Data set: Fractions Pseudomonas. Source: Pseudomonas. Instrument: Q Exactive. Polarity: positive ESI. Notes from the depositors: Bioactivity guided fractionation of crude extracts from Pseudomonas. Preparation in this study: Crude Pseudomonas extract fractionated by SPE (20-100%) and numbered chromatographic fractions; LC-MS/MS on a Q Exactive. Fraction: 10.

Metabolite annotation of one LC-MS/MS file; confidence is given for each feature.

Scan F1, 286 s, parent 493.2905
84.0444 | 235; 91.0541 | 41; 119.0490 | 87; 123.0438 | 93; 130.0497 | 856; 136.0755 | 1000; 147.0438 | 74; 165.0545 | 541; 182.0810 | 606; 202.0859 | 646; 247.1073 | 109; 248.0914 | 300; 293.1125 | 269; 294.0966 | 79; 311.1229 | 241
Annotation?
Main product ions: 248.0914 C13H14NO4+, 202.0859 C12H12NO2+, 182.0810 C9H12NO3+, 165.0545 C9H9O3+, 136.0755 C8H10NO+, 130.0497 C5H8NO3+. Likely formula C26H40N2O7 ([M+H]+, ion C26H41N2O7+). Likely class: Carboxylic acids and derivatives.
Possible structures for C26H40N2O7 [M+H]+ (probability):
  CCCCCCCCCCCC(=O)NC(CCC(=O)NC(Cc1ccc(O)cc1)C(=O)O)C(=O)O (in silico): 0.22
  not listed: 0.78

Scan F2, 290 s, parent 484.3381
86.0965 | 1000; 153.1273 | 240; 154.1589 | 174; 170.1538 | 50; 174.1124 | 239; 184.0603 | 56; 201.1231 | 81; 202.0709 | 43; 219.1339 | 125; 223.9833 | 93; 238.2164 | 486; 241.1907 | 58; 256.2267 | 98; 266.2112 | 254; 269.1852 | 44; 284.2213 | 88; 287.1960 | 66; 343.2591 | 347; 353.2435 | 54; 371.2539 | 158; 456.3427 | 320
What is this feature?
Peaks explained: 456.3427 C24H46N3O5+, 343.2591 C18H35N2O4+, 266.2112 C16H28NO2+, 238.2164 C15H28NO+, 153.1273 C10H17O+, 86.0965 C5H12N+. Likely formula C25H45N3O6 ([M+H]+, ion C25H46N3O6+). Likely class: Peptidomimetics.

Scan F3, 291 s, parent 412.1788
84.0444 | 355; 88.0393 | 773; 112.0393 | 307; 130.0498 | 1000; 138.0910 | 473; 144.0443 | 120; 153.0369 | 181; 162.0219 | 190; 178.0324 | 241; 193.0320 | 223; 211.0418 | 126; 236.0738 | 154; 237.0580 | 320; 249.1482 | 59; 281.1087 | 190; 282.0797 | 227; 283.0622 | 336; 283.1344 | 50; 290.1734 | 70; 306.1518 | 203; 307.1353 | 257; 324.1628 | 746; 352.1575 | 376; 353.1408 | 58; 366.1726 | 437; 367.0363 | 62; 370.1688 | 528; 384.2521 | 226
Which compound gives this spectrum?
Main product ions: 370.1688 C18H28NO5S+, 324.1628 C17H26NO3S+, 130.0498 C5H8NO3+, 88.0393 C3H6NO2+. Ion formula C20H30NO6S+; adduct and structure open. Likely class: Carboxylic acids and derivatives.

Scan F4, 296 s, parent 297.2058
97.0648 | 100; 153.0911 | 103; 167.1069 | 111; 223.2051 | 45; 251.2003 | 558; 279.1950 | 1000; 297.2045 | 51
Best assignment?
Peaks explained: 279.1950 C17H27O3+, 251.2003 C16H27O2+, 167.1069 C10H15O2+, 153.0911 C9H13O2+. Likely formula C17H28O4 ([M+H]+, ion C17H29O4+).

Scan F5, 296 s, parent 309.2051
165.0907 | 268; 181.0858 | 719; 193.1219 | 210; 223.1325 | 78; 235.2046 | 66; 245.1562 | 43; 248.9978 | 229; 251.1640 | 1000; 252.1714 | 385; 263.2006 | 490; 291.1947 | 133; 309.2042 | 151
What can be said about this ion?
Fragment formulas: 291.1947 C18H27O3+, 263.2006 C17H27O2+, 251.1640 C15H23O3+, 193.1219 C12H17O2+, 181.0858 C10H13O3+, 165.0907 C10H13O2+. Tentative composition C18H29O4+.
